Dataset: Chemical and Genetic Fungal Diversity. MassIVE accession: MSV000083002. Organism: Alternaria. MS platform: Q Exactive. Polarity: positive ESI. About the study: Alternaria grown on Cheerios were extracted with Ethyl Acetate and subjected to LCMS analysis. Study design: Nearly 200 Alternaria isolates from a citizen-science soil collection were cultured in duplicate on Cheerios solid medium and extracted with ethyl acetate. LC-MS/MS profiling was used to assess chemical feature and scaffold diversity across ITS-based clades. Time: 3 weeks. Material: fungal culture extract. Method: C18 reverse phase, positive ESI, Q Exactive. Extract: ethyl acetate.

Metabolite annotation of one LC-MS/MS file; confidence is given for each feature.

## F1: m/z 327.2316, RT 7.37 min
62.060 ... 9,
69.070 ... 4 [C5H9+],
81.070 ... 6 [C6H9+],
95.085 ... 5 [C7H11+],
107.085 ... 4 [C8H11+],
109.065 ... 5 [C7H9O+],
139.075 ... 7 [C8H11O2+ (loss of C14H20)],
145.101 ... 10 [C11H13+ (loss of C11H18O2)],
159.116 ... 4 [C12H15+ (loss of C10H16O2)],
183.116 ... 4 [C14H15+ (loss of C8H16O2)],
185.132 ... 6 [C14H17+ (loss of C8H14O2)],
187.148 ... 15 [C14H19+ (loss of C8H12O2)],
189.163 ... 11 [C14H21+ (loss of C8H10O2)],
197.132 ... 4 [C15H17+ (loss of C7H14O2)],
199.148 ... 6 [C15H19+ (loss of C7H12O2)],
211.111 ... 5 [C15H15O+ (loss of C7H16O)],
211.147 ... 4 [C16H19+ (loss of C6H12O2)],
225.127 ... 5 [C16H17O+ (loss of C6H14O)],
235.147 ... 8,
239.142 ... 6 [C17H19O+ (loss of C5H12O)],
252.150 ... 5 [C18H20O+•],
253.158 ... 11 [C18H21O+ (loss of C4H10O)],
267.210 ... 19 [C20H27+ (loss of C2H4O2)],
277.194 ... 13 [C21H25+ (loss of CH6O2)],
295.205 ... 45 [C21H27O+ (loss of CH4O)],
296.208 ... 6,
309.220 ... 7 [C22H29O+ (loss of H2O)],
327.231 ... 100 [C22H31O2+ precursor]
What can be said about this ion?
Ion formula C22H31O2+; adduct and structure open. (p = 1.00)

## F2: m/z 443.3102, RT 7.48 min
55.054 ... 10 [C4H7+],
57.070 ... 21 [C4H9+],
69.070 ... 100 [C5H9+],
75.044 ... 10 [C3H7O2+],
81.070 ... 26 [C6H9+],
83.085 ... 35 [C6H11+],
93.070 ... 12 [C7H9+],
95.085 ... 23 [C7H11+],
105.070 ... 11 [C8H9+],
107.085 ... 15 [C8H11+],
109.101 ... 23 [C8H13+],
119.085 ... 11 [C9H11+],
121.101 ... 10,
123.117 ... 11 [C9H15+],
125.132 ... 12 [C9H17+],
133.101 ... 11 [C10H13+],
145.101 ... 12 [C11H13+],
196.096 ... 11 [C10H14NO3+],
197.100 ... 10,
201.163 ... 23 [C15H21+],
202.167 ... 27,
283.169 ... 13,
301.179 ... 13,
400.185 ... 24,
401.250 ... 15,
407.295 ... 12,
425.304 ... 30,
426.096 ... 26
Annotation?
The ion is best explained as C23H43N2O6+.

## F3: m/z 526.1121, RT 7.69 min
86.096 ... 3,
184.169 ... 3,
397.093 ... 7,
437.087 ... 2,
480.107 ... 5 [C28H18NO7+ (loss of CH2O2)],
494.086 ... 5 [C28H16NO8+ (loss of CH4O)],
508.101 ... 100 [C29H18NO8+ (loss of H2O)],
509.105 ... 19,
511.088 ... 36 [C28H17NO9+•],
512.092 ... 7,
526.112 ... 55 [C29H20NO9+ precursor]
Annotation?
Ion formula C29H20NO9+; adduct and structure open. (p = 0.95)

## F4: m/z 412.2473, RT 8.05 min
69.070 ... 35 [C5H9+],
81.070 ... 15 [C6H9+],
83.085 ... 12 [C6H11+],
95.085 ... 15 [C7H11+],
105.070 ... 14 [C8H9+],
107.085 ... 16 [C8H11+],
109.101 ... 12 [C8H13+],
119.085 ... 11 [C9H11+],
121.101 ... 11,
143.085 ... 11 [C11H11+],
145.101 ... 14 [C11H13+],
159.116 ... 11 [C12H15+],
161.132 ... 12 [C12H17+],
164.070 ... 29 [C9H10NO2+],
170.117 ... 18 [C9H16NO2+],
173.132 ... 10 [C13H17+],
177.163 ... 12 [C13H21+],
182.117 ... 72 [C10H16NO2+],
196.096 ... 11 [C10H14NO3+],
201.163 ... 26 [C15H21+],
208.096 ... 19 [C11H14NO3+],
213.163 ... 19 [C16H21+ (loss of C9H13NO4)],
214.107 ... 100 [C10H16NO4+ (loss of C15H18)],
225.163 ... 13 [C17H21+ (loss of C8H13NO4)],
231.174 ... 10 [C16H23O+ (loss of C9H11NO3)],
368.258 ... 36 [C24H34NO2+ (loss of CO2)],
394.276 ... 26,
412.246 ... 16 [C25H34NO4+ precursor]
What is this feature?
Tentative composition C25H34NO4+. (p = 0.86)

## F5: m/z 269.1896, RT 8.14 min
81.070 ... 2 [C6H9+ (loss of C13H16O)],
93.070 ... 2 [C7H9+ (loss of C12H16O)],
95.085 ... 3 [C7H11+ (loss of C12H14O)],
107.085 ... 1,
119.085 ... 2 [C9H11+ (loss of C10H14O)],
121.101 ... 5,
123.080 ... 2 [C8H11O+ (loss of C11H14)],
133.101 ... 3 [C10H13+ (loss of C9H12O)],
143.085 ... 1,
145.101 ... 2 [C11H13+ (loss of C8H12O)],
155.085 ... 1,
157.101 ... 3 [C12H13+ (loss of C7H12O)],
159.116 ... 2 [C12H15+ (loss of C7H10O)],
169.101 ... 1,
171.116 ... 6 [C13H15+ (loss of C6H10O)],
175.111 ... 2,
183.117 ... 2 [C14H15+ (loss of C5H10O)],
185.132 ... 3 [C14H17+ (loss of C5H8O)],
195.116 ... 4 [C15H15+ (loss of C4H10O)],
199.148 ... 2 [C15H19+ (loss of C4H6O)],
209.132 ... 3 [C16H17+ (loss of C3H8O)],
211.148 ... 7 [C16H19+ (loss of C3H6O)],
223.147 ... 2 [C17H19+ (loss of C2H6O)],
225.163 ... 4 [C17H21+ (loss of C2H4O)],
236.155 ... 6 [C18H20+•],
251.179 ... 42 [C19H23+ (loss of H2O)],
252.182 ... 5,
269.189 ... 100 [C19H25O+ precursor]
What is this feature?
Ion formula C19H25O+; adduct and structure open. Class: Steroids and steroid derivatives. (p = 1.00)
